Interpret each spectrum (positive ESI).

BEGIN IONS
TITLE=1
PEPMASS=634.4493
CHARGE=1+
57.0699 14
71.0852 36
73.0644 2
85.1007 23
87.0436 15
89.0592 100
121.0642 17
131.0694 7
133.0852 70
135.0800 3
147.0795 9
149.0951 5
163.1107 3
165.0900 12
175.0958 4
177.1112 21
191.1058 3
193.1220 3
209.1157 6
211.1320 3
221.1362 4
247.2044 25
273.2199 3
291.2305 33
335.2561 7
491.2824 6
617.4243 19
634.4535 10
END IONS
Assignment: [M+NH4]+ of Nonoxynol-9 (C33H60O10); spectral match. CCCCCCCCCc1ccc(OCCOCCOCCOCCOCCOCCOCCOCCOCCO)cc1. Belongs to Benzenoids / Phenol ethers. Elutes at 10.4 min.
Annotated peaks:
  m/z 634.4535 precursor
  m/z 617.4243 C33H61O10+ (NH3 lost)
  m/z 491.2824 C24H43O10+ (*c1ccc(OCCOCCOCCOCCOCCOCCOCCOCCOCCO)cc1)
  m/z 335.2561 C21H35O3+ (*CCOCCOCCOc1ccc(CCCCCCCCC)cc1)
  m/z 291.2305 C19H31O2+ (*CCOCCOc1ccc(CCCCCCCCC)cc1)
  m/z 273.2199 C19H29O+
  m/z 247.2044 C17H27O+ (*CCOc1ccc(CCCCCCCCC)cc1)
  m/z 221.1362 C10H21O5+ (*CCOCCOCCOCCOCCO)
  m/z 211.1320 C12H19O3+
  m/z 209.1157 C12H17O3+
  m/z 193.1220 C12H17O2+
  m/z 191.1058 C12H15O2+
  m/z 177.1112 C8H17O4+ (*CCOCCOCCOCCO)
  m/z 175.0958 C8H15O4+
  m/z 165.0900 C10H13O2+
  m/z 163.1107 C11H15O+
  m/z 149.0951 C10H13O+
  m/z 147.0795 C10H11O+
  m/z 135.0800 C9H11O+
  m/z 133.0852 C6H13O3+ (*CCOCCOCCO)
  m/z 131.0694 C6H11O3+
  m/z 121.0642 C8H9O+
  m/z 89.0592 C4H9O2+ (*CCOCCO)
  m/z 87.0436 C4H7O2+
  m/z 85.1007 C6H13+ (*CCCCCC)
  m/z 71.0852 C5H11+ (*CCCCC)
  m/z 57.0699 C4H9+ (*CCCC)

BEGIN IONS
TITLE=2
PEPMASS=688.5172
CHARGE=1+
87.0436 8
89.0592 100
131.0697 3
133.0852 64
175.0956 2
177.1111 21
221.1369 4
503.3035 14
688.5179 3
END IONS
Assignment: Level 3: related to the [M+NH4]+ ion of Polidocanol, CCCCCCCCCCCCOCCOCCOCCOCCOCCOCCOCCOCCOCCO, with +C4H8O2 (+88.0524 Da). Likely C34H70O12, observed as [M+NH4]+. The link is tentative. Elutes at 10.5 min.
Annotated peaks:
  m/z 688.5179 precursor
  m/z 503.3035 C22H47O12+ (C12H27N lost)
  m/z 221.1369 C10H21O5+
  m/z 177.1111 C8H17O4+
  m/z 175.0956 C8H15O4+
  m/z 133.0852 C6H13O3+
  m/z 131.0697 C6H11O3+
  m/z 89.0592 C4H9O2+
  m/z 87.0436 C4H7O2+

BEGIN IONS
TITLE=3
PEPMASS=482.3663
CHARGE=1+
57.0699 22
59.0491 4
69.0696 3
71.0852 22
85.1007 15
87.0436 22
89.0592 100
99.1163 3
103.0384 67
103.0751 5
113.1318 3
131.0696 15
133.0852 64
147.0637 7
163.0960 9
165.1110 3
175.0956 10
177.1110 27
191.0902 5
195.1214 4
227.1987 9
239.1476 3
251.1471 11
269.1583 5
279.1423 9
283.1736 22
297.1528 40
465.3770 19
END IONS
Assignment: Ion C24H52NO8+, likely [M+NH4]+ of C24H48O8; structure open. Likely class: Carboxylic acids and derivatives. Elutes at 10.5 min.
Annotated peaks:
  m/z 297.1528 C12H25O8+ (C12H27N lost)
  m/z 283.1736 C12H27O7+ (C12H25NO lost)
  m/z 269.1583 C11H25O7+
  m/z 251.1471 C11H23O6+
  m/z 227.1987 C14H27O2+
  m/z 191.0902 C8H15O5+
  m/z 177.1110 C8H17O4+
  m/z 175.0956 C8H15O4+
  m/z 163.0960 C7H15O4+
  m/z 147.0637 C6H11O4+
  m/z 133.0852 C6H13O3+
  m/z 131.0696 C6H11O3+
  m/z 103.0751 C5H11O2+
  m/z 103.0384 C4H7O3+
  m/z 89.0592 C4H9O2+
  m/z 87.0436 C4H7O2+
  m/z 85.1007 C6H13+
  m/z 71.0852 C5H11+
  m/z 59.0491 C3H7O+
  m/z 57.0699 C4H9+

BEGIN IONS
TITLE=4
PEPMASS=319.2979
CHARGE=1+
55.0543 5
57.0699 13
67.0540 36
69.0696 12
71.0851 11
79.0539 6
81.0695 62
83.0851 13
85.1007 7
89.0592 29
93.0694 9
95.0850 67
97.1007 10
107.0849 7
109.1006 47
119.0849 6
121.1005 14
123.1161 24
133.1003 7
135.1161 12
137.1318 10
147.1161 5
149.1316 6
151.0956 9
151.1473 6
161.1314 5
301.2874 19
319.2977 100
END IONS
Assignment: Composition C22H39O+; not identified further. Likely class: Fatty Acyls. Elutes at 10.8 min.
Annotated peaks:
  m/z 319.2977 precursor
  m/z 301.2874 C22H37+ (H2O lost)
  m/z 161.1314 C12H17+ (C10H22O lost)
  m/z 151.1473 C11H19+ (C11H20O lost)
  m/z 149.1316 C11H17+ (C11H22O lost)
  m/z 147.1161 C11H15+ (C11H24O lost)
  m/z 137.1318 C10H17+ (C12H22O lost)
  m/z 135.1161 C10H15+ (C12H24O lost)
  m/z 133.1003 C10H13+ (C12H26O lost)
  m/z 123.1161 C9H15+ (C13H24O lost)
  m/z 121.1005 C9H13+ (C13H26O lost)
  m/z 119.0849 C9H11+
  m/z 109.1006 C8H13+
  m/z 107.0849 C8H11+
  m/z 97.1007 C7H13+
  m/z 95.0850 C7H11+
  m/z 93.0694 C7H9+
  m/z 85.1007 C6H13+
  m/z 83.0851 C6H11+
  m/z 81.0695 C6H9+
  m/z 79.0539 C6H7+
  m/z 71.0851 C5H11+
  m/z 69.0696 C5H9+
  m/z 67.0540 C5H7+
  m/z 57.0699 C4H9+
  m/z 55.0543 C4H7+

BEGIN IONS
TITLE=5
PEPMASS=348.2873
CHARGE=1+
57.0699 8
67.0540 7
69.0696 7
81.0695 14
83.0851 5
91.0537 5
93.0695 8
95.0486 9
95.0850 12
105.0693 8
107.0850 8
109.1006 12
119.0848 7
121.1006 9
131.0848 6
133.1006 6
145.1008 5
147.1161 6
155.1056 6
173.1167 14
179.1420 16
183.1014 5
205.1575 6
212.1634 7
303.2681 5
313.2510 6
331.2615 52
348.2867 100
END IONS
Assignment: Composition C22H38NO2+; not identified further. Elutes at 10.3 min.
Annotated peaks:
  m/z 348.2867 precursor
  m/z 331.2615 C22H35O2+ (NH3 lost)
  m/z 313.2510 C22H33O+ (H2O + NH3 lost)
  m/z 212.1634 C12H22NO2+ (C10H16 lost)
  m/z 205.1575 C14H21O+ (C8H17NO lost)
  m/z 179.1420 C12H19O+ (C10H19NO lost)
  m/z 155.1056 C9H15O2+ (C13H23N lost)
  m/z 147.1161 C11H15+
  m/z 145.1008 C11H13+
  m/z 133.1006 C10H13+
  m/z 131.0848 C10H11+
  m/z 121.1006 C9H13+
  m/z 119.0848 C9H11+
  m/z 109.1006 C8H13+
  m/z 107.0850 C8H11+
  m/z 105.0693 C8H9+
  m/z 95.0850 C7H11+
  m/z 95.0486 C6H7O+
  m/z 93.0695 C7H9+
  m/z 91.0537 C7H7+
  m/z 83.0851 C6H11+
  m/z 81.0695 C6H9+
  m/z 69.0696 C5H9+
  m/z 67.0540 C5H7+
  m/z 57.0699 C4H9+

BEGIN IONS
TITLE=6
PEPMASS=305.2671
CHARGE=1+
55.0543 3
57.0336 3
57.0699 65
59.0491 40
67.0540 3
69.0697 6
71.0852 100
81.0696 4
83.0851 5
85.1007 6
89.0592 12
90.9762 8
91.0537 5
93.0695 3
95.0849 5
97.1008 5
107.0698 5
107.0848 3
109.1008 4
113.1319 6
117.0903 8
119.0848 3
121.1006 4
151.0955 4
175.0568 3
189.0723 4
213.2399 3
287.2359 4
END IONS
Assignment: Ion C17H37O4+, likely [M+H]+ of C17H36O4; structure open. Likely class: Organooxygen compounds. Elutes at 10.3 min.
Candidates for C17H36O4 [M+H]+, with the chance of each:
  CCCCC(CC)COCC(C)OCC(C)OCC(C)O, p=0.16
  2-[2-(2-undecoxyethoxy)ethoxy]ethanol, CCCCCCCCCCCOCCOCCOCCO, p=0.15
  2-[2-[2-(2-ethylhexoxy)propoxy]propoxy]propan-1-ol, CCCCC(CC)COC(C)COC(C)COC(C)CO, p=0.07
  1-[1-(1-octoxypropan-2-yloxy)propan-2-yloxy]propan-2-ol, CCCCCCCCOCC(C)OCC(C)OCC(C)O, p=0.05
  not listed, p=0.57
Annotated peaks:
  m/z 121.1006 C9H13+ (C8H24O4 lost)
  m/z 117.0903 C6H13O2+ (C11H24O2 lost)
  m/z 113.1319 C8H17+ (C9H20O4 lost)
  m/z 107.0698 C4H11O3+ (C13H26O lost)
  m/z 97.1008 C7H13+
  m/z 95.0849 C7H11+
  m/z 91.0537 C7H7+
  m/z 85.1007 C6H13+
  m/z 83.0851 C6H11+
  m/z 71.0852 C5H11+
  m/z 69.0697 C5H9+
  m/z 59.0491 C3H7O+
  m/z 57.0699 C4H9+

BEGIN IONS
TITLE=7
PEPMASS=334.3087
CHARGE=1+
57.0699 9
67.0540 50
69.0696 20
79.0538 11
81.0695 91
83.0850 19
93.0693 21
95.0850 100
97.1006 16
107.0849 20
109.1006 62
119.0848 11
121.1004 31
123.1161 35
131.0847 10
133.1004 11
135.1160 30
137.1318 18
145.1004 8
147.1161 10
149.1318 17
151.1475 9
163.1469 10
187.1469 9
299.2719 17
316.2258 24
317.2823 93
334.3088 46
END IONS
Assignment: Composition C22H40NO+; not identified further. Likely class: Fatty Acyls. Elutes at 10.4 min.
Annotated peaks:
  m/z 334.3088 precursor
  m/z 317.2823 C22H37O+ (NH3 lost)
  m/z 299.2719 C22H35+ (H2O + NH3 lost)
  m/z 163.1469 C12H19+ (C10H21NO lost)
  m/z 151.1475 C11H19+ (C11H21NO lost)
  m/z 149.1318 C11H17+ (C11H23NO lost)
  m/z 147.1161 C11H15+ (C11H25NO lost)
  m/z 145.1004 C11H13+ (C11H27NO lost)
  m/z 137.1318 C10H17+ (C12H23NO lost)
  m/z 135.1160 C10H15+ (C12H25NO lost)
  m/z 133.1004 C10H13+
  m/z 131.0847 C10H11+
  m/z 123.1161 C9H15+
  m/z 121.1004 C9H13+
  m/z 119.0848 C9H11+
  m/z 109.1006 C8H13+
  m/z 107.0849 C8H11+
  m/z 97.1006 C7H13+
  m/z 95.0850 C7H11+
  m/z 93.0693 C7H9+
  m/z 83.0850 C6H11+
  m/z 81.0695 C6H9+
  m/z 79.0538 C6H7+
  m/z 69.0696 C5H9+
  m/z 67.0540 C5H7+
  m/z 57.0699 C4H9+

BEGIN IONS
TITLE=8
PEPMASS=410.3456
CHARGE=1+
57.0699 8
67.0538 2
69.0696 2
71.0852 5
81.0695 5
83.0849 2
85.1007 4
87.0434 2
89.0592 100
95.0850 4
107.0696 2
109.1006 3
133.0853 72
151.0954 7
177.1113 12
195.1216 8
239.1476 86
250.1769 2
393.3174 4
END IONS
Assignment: Ion C21H48NO6+, likely [M+NH4]+ of C21H44O6; structure open. Likely class: Organooxygen compounds. Elutes at 10.3 min.
Candidates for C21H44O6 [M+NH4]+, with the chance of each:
  2-[2-[2-[2-(2-undecoxyethoxy)ethoxy]ethoxy]ethoxy]ethanol, CCCCCCCCCCCOCCOCCOCCOCCOCCO, p=0.43
  CCCCCCCCCC(C)OCCOCCOCCOCCOCCO, p=0.19
  CCCCCCCCC(CC)OCCOCCOCCOCCOCCO, p=0.06
  not listed, p=0.32
Annotated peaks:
  m/z 239.1476 C10H23O6+ (C11H25N lost)
  m/z 195.1216 C8H19O5+
  m/z 151.0954 C6H15O4+
  m/z 95.0850 C7H11+
  m/z 85.1007 C6H13+
  m/z 81.0695 C6H9+
  m/z 71.0852 C5H11+
  m/z 57.0699 C4H9+

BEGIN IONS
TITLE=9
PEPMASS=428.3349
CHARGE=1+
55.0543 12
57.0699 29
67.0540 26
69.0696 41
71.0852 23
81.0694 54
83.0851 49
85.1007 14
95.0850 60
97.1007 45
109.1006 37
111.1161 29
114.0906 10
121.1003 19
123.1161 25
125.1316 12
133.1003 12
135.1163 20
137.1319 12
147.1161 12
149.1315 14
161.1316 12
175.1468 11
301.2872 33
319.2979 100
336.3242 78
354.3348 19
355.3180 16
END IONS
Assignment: Composition C24H46NO5+; not identified further. Elutes at 10.8 min.
Annotated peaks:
  m/z 355.3180 C22H43O3+ (C2H3NO2 lost)
  m/z 354.3348 C22H44NO2+ (C2H2O3 lost)
  m/z 336.3242 C22H42NO+ (C2H4O4 lost)
  m/z 319.2979 C22H39O+ (C2H7NO4 lost)
  m/z 301.2872 C22H37+ (C2H9NO5 lost)
  m/z 175.1468 C13H19+
  m/z 161.1316 C12H17+
  m/z 149.1315 C11H17+
  m/z 147.1161 C11H15+
  m/z 137.1319 C10H17+
  m/z 135.1163 C10H15+
  m/z 133.1003 C10H13+
  m/z 125.1316 C9H17+
  m/z 123.1161 C9H15+
  m/z 121.1003 C9H13+
  m/z 114.0906 C6H12NO+
  m/z 111.1161 C8H15+
  m/z 109.1006 C8H13+
  m/z 97.1007 C7H13+
  m/z 95.0850 C7H11+
  m/z 85.1007 C6H13+
  m/z 83.0851 C6H11+
  m/z 81.0694 C6H9+
  m/z 71.0852 C5H11+
  m/z 69.0696 C5H9+
  m/z 67.0540 C5H7+
  m/z 57.0699 C4H9+
  m/z 55.0543 C4H7+

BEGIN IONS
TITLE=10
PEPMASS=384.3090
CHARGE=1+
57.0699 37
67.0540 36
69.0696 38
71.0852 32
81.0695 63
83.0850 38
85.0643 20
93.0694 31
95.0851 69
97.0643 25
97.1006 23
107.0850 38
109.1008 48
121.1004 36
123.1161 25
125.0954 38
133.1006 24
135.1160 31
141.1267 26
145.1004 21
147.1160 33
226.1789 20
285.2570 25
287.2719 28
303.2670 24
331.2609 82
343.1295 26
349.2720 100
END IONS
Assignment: Composition C22H42NO4+; not identified further. Elutes at 10.3 min.
Annotated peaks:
  m/z 349.2720 C22H37O3+ (H2O + NH3 lost)
  m/z 331.2609 C22H35O2+ (2 H2O + NH3 lost)
  m/z 303.2670 C21H35O+ (CH7NO3 lost)
  m/z 287.2719 C21H35+ (CH7NO4 lost)
  m/z 285.2570 C21H33+ (CH9NO4 lost)
  m/z 226.1789 C13H24NO2+ (C9H18O2 lost)
  m/z 147.1160 C11H15+
  m/z 145.1004 C11H13+
  m/z 141.1267 C9H17O+
  m/z 135.1160 C10H15+
  m/z 133.1006 C10H13+
  m/z 125.0954 C8H13O+
  m/z 123.1161 C9H15+
  m/z 121.1004 C9H13+
  m/z 109.1008 C8H13+
  m/z 107.0850 C8H11+
  m/z 97.1006 C7H13+
  m/z 97.0643 C6H9O+
  m/z 95.0851 C7H11+
  m/z 93.0694 C7H9+
  m/z 85.0643 C5H9O+
  m/z 83.0850 C6H11+
  m/z 81.0695 C6H9+
  m/z 71.0852 C5H11+
  m/z 69.0696 C5H9+
  m/z 67.0540 C5H7+
  m/z 57.0699 C4H9+

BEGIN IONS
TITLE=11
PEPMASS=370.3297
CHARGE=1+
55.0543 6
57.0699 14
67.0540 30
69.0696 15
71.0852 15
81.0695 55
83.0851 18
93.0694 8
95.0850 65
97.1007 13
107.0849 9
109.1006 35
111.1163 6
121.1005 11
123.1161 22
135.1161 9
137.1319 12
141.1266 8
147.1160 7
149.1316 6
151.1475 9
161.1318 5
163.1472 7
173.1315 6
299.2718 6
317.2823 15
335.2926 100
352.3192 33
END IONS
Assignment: Composition C22H44NO3+; not identified further. Elutes at 10.4 min.
Annotated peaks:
  m/z 352.3192 C22H42NO2+ (H2O lost)
  m/z 335.2926 C22H39O2+ (H2O + NH3 lost)
  m/z 317.2823 C22H37O+ (2 H2O + NH3 lost)
  m/z 299.2718 C22H35+ (H9NO3 lost)
  m/z 173.1315 C13H17+ (C9H27NO3 lost)
  m/z 163.1472 C12H19+
  m/z 161.1318 C12H17+
  m/z 151.1475 C11H19+
  m/z 149.1316 C11H17+
  m/z 147.1160 C11H15+
  m/z 141.1266 C9H17O+
  m/z 137.1319 C10H17+
  m/z 135.1161 C10H15+
  m/z 123.1161 C9H15+
  m/z 121.1005 C9H13+
  m/z 111.1163 C8H15+
  m/z 109.1006 C8H13+
  m/z 107.0849 C8H11+
  m/z 97.1007 C7H13+
  m/z 95.0850 C7H11+
  m/z 93.0694 C7H9+
  m/z 83.0851 C6H11+
  m/z 81.0695 C6H9+
  m/z 71.0852 C5H11+
  m/z 69.0696 C5H9+
  m/z 67.0540 C5H7+
  m/z 57.0699 C4H9+
  m/z 55.0543 C4H7+

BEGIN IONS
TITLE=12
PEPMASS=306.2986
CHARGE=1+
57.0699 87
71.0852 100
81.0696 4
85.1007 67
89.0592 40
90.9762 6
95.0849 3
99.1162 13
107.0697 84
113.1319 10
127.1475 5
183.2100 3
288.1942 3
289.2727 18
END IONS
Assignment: Ion C17H40NO3+, likely [M+NH4]+ of C17H36O3; structure open. Likely class: Organooxygen compounds. Elutes at 10.7 min.
Candidates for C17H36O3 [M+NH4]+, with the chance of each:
  2-(2-tridecoxyethoxy)ethanol, CCCCCCCCCCCCCOCCOCCO, p=0.16
  not listed, p=0.84
Annotated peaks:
  m/z 289.2727 C17H37O3+ (NH3 lost)
  m/z 127.1475 C9H19+ (C8H21NO3 lost)
  m/z 113.1319 C8H17+ (C9H23NO3 lost)
  m/z 107.0697 C4H11O3+ (C13H29N lost)
  m/z 99.1162 C7H15+
  m/z 85.1007 C6H13+
  m/z 81.0696 C6H9+
  m/z 71.0852 C5H11+
  m/z 57.0699 C4H9+

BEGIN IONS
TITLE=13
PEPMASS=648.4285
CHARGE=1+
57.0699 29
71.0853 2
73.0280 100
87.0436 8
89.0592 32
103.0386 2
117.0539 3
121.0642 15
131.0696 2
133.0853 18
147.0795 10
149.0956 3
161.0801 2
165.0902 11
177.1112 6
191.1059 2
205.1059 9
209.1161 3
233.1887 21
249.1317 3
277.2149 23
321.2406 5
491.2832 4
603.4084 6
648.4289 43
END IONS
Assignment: Ion C33H62NO11+, likely [M+NH4]+ of C33H58O11; structure open. Likely class: Benzene and substituted derivatives. Elutes at 10.4 min.
Candidates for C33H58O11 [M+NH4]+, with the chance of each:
  CC(C)(C)CC(C)(C)c1ccc(OCCOCCOCCOCCOCCOCCOCCOCCOCCOC=O)cc1 (in silico), p=0.16
  not listed, p=0.84
Annotated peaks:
  m/z 648.4289 precursor
  m/z 603.4084 C32H59O10+ (CH3NO lost)
  m/z 321.2406 C20H33O3+
  m/z 277.2149 C18H29O2+
  m/z 233.1887 C16H25O+
  m/z 205.1059 C9H17O5+
  m/z 177.1112 C8H17O4+
  m/z 165.0902 C10H13O2+
  m/z 147.0795 C10H11O+
  m/z 133.0853 C6H13O3+
  m/z 121.0642 C8H9O+
  m/z 89.0592 C4H9O2+
  m/z 87.0436 C4H7O2+
  m/z 73.0280 C3H5O2+
  m/z 57.0699 C4H9+

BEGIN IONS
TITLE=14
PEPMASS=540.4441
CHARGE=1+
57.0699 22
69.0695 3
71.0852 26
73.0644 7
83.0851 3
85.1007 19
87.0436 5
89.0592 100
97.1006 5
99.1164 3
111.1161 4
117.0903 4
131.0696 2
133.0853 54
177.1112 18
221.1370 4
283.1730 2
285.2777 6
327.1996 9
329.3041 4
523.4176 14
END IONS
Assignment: Ion C28H62NO8+, likely [M+NH4]+ of C28H58O8; structure open. Likely class: Organooxygen compounds. Elutes at 10.7 min.
Candidates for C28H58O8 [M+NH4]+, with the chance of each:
  CCCCCCCCCCCCCCOCCOCCOCCOCCOCCOCCOCCO, p=0.48
  not listed, p=0.52
Annotated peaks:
  m/z 523.4176 C28H59O8+ (NH3 lost)
  m/z 327.1996 C14H31O8+
  m/z 285.2777 C18H37O2+
  m/z 117.0903 C6H13O2+
  m/z 97.1006 C7H13+
  m/z 87.0436 C4H7O2+
  m/z 85.1007 C6H13+
  m/z 73.0644 C4H9O+
  m/z 71.0852 C5H11+
  m/z 57.0699 C4H9+

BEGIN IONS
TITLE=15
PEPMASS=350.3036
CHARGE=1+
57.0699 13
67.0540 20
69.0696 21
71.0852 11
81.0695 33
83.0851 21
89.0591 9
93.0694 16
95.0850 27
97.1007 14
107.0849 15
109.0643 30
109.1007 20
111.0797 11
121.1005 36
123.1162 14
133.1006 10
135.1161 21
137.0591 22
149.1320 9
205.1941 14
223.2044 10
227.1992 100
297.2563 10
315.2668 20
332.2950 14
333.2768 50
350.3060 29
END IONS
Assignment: Ion C22H40NO2+, likely [M+NH4]+ of C22H36O2; structure open. Elutes at 10.4 min.
Annotated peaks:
  m/z 350.3060 precursor
  m/z 333.2768 C22H37O2+ (NH3 lost)
  m/z 315.2668 C22H35O+ (H2O + NH3 lost)
  m/z 297.2563 C22H33+ (2 H2O + NH3 lost)
  m/z 227.1992 C14H27O2+ (C8H13N lost)
  m/z 223.2044 C15H27O+ (C7H13NO lost)
  m/z 205.1941 C15H25+ (C7H15NO2 lost)
  m/z 149.1320 C11H17+
  m/z 137.0591 C8H9O2+
  m/z 135.1161 C10H15+
  m/z 133.1006 C10H13+
  m/z 123.1162 C9H15+
  m/z 121.1005 C9H13+
  m/z 111.0797 C7H11O+
  m/z 109.1007 C8H13+
  m/z 109.0643 C7H9O+
  m/z 107.0849 C8H11+
  m/z 97.1007 C7H13+
  m/z 95.0850 C7H11+
  m/z 93.0694 C7H9+
  m/z 83.0851 C6H11+
  m/z 81.0695 C6H9+
  m/z 71.0852 C5H11+
  m/z 69.0696 C5H9+
  m/z 67.0540 C5H7+
  m/z 57.0699 C4H9+

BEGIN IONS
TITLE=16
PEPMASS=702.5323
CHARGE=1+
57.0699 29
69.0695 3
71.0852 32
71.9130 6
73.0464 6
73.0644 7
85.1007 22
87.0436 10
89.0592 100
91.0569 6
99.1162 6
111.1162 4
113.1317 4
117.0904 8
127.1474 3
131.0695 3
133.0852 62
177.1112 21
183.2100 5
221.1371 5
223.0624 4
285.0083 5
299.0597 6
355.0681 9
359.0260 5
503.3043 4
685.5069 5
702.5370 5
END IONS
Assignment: Ion C35H76NO12+, likely [M+NH4]+ of C35H72O12; structure open. Likely class: Organooxygen compounds. Elutes at 10.7 min.
Candidates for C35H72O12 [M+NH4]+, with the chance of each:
  CCCCCCCCCCCCCOCCOCCOCCOCCOCCOCCOCCOCCOCCOCCOCCO, p=0.30
  CC(C)CCCCCCCCCCOCCOCCOCCOCCOCCOCCOCCOCCOCCOCCOCCO, p=0.08
  not listed, p=0.62
Annotated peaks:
  m/z 702.5370 precursor
  m/z 685.5069 C35H73O12+ (NH3 lost)
  m/z 503.3043 C22H47O12+ (C13H29N lost)
  m/z 221.1371 C10H21O5+
  m/z 183.2100 C13H27+
  m/z 177.1112 C8H17O4+
  m/z 133.0852 C6H13O3+
  m/z 117.0904 C6H13O2+
  m/z 113.1317 C8H17+
  m/z 99.1162 C7H15+
  m/z 89.0592 C4H9O2+
  m/z 87.0436 C4H7O2+
  m/z 85.1007 C6H13+
  m/z 73.0644 C4H9O+
  m/z 71.0852 C5H11+
  m/z 57.0699 C4H9+

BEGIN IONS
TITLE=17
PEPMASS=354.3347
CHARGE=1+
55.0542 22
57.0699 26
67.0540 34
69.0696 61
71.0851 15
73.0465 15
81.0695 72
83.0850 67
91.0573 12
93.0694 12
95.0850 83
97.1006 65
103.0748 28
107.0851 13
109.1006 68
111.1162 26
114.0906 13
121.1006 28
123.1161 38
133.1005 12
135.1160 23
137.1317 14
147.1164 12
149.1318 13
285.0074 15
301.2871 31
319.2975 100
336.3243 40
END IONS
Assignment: Composition C22H44NO2+; not identified further. Elutes at 10.7 min.
Annotated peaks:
  m/z 336.3243 C22H42NO+ (H2O lost)
  m/z 319.2975 C22H39O+ (H2O + NH3 lost)
  m/z 301.2871 C22H37+ (2 H2O + NH3 lost)
  m/z 149.1318 C11H17+
  m/z 147.1164 C11H15+
  m/z 137.1317 C10H17+
  m/z 135.1160 C10H15+
  m/z 133.1005 C10H13+
  m/z 123.1161 C9H15+
  m/z 121.1006 C9H13+
  m/z 114.0906 C6H12NO+
  m/z 111.1162 C8H15+
  m/z 109.1006 C8H13+
  m/z 107.0851 C8H11+
  m/z 103.0748 C5H11O2+
  m/z 97.1006 C7H13+
  m/z 95.0850 C7H11+
  m/z 93.0694 C7H9+
  m/z 83.0850 C6H11+
  m/z 81.0695 C6H9+
  m/z 71.0851 C5H11+
  m/z 69.0696 C5H9+
  m/z 67.0540 C5H7+
  m/z 57.0699 C4H9+
  m/z 55.0542 C4H7+

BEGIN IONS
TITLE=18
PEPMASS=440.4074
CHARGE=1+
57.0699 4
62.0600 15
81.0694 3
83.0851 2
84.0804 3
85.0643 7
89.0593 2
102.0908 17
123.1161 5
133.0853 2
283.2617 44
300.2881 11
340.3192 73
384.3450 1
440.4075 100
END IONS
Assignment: Ion C27H54NO3+, likely [M+H]+ of C27H53NO3; structure open. Likely class: Fatty Acyls. Elutes at 10.5 min.
Candidates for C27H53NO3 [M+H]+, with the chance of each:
  CCCCCCCCCCCCCCCC(=O)OCCN1C(C)(C)CC(O)CC1(C)C (in silico), p=0.20
  not listed, p=0.80
Annotated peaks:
  m/z 440.4075 precursor
  m/z 340.3192 C21H42NO2+ (C6H12O lost)
  m/z 300.2881 C18H38NO2+ (C9H16O lost)
  m/z 283.2617 C18H35O2+ (C9H19NO lost)
  m/z 123.1161 C9H15+
  m/z 102.0908 C5H12NO+
  m/z 85.0643 C5H9O+
  m/z 62.0600 C2H8NO+
  m/z 57.0699 C4H9+

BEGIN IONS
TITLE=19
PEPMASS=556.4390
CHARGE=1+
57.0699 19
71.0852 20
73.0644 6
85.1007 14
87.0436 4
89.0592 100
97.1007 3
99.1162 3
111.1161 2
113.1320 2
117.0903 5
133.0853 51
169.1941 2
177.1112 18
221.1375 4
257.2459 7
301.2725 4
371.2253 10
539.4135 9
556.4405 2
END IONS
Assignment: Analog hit: Polidocanol | CCCCCCCCCCCCOCCOCCOCCOCCOCCOCCOCCOCCOCCO | [M+NH4]+ | delta -44.0262 | -C2H4O. That gives C28H58O9 ([M+NH4]+). Elutes at 10.6 min.
Annotated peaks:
  m/z 556.4405 precursor
  m/z 539.4135 C28H59O9+ (NH3 lost)
  m/z 371.2253 C16H35O9+ (C12H27N lost)
  m/z 301.2725 C18H37O3+
  m/z 257.2459 C16H33O2+
  m/z 221.1375 C10H21O5+
  m/z 177.1112 C8H17O4+
  m/z 169.1941 C12H25+
  m/z 133.0853 C6H13O3+
  m/z 117.0903 C6H13O2+
  m/z 113.1320 C8H17+
  m/z 111.1161 C8H15+
  m/z 99.1162 C7H15+
  m/z 97.1007 C7H13+
  m/z 89.0592 C4H9O2+
  m/z 87.0436 C4H7O2+
  m/z 85.1007 C6H13+
  m/z 73.0644 C4H9O+
  m/z 71.0852 C5H11+
  m/z 57.0699 C4H9+

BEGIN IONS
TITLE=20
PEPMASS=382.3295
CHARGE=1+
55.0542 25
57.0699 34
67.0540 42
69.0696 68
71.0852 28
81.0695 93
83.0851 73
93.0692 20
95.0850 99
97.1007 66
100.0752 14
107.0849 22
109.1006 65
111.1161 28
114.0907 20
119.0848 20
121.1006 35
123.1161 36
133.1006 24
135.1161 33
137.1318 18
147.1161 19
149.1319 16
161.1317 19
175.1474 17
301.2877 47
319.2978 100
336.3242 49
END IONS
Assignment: Composition C23H44NO3+; not identified further. Elutes at 10.4 min.
Annotated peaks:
  m/z 336.3242 C22H42NO+ (CH2O2 lost)
  m/z 319.2978 C22H39O+ (CH5NO2 lost)
  m/z 301.2877 C22H37+ (CH7NO3 lost)
  m/z 175.1474 C13H19+
  m/z 161.1317 C12H17+
  m/z 149.1319 C11H17+
  m/z 147.1161 C11H15+
  m/z 137.1318 C10H17+
  m/z 135.1161 C10H15+
  m/z 133.1006 C10H13+
  m/z 123.1161 C9H15+
  m/z 121.1006 C9H13+
  m/z 119.0848 C9H11+
  m/z 114.0907 C6H12NO+
  m/z 111.1161 C8H15+
  m/z 109.1006 C8H13+
  m/z 107.0849 C8H11+
  m/z 100.0752 C5H10NO+
  m/z 97.1007 C7H13+
  m/z 95.0850 C7H11+
  m/z 93.0692 C7H9+
  m/z 83.0851 C6H11+
  m/z 81.0695 C6H9+
  m/z 71.0852 C5H11+
  m/z 69.0696 C5H9+
  m/z 67.0540 C5H7+
  m/z 57.0699 C4H9+
  m/z 55.0542 C4H7+

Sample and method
Sample: run type: blank; method: laboratory 30
Dataset: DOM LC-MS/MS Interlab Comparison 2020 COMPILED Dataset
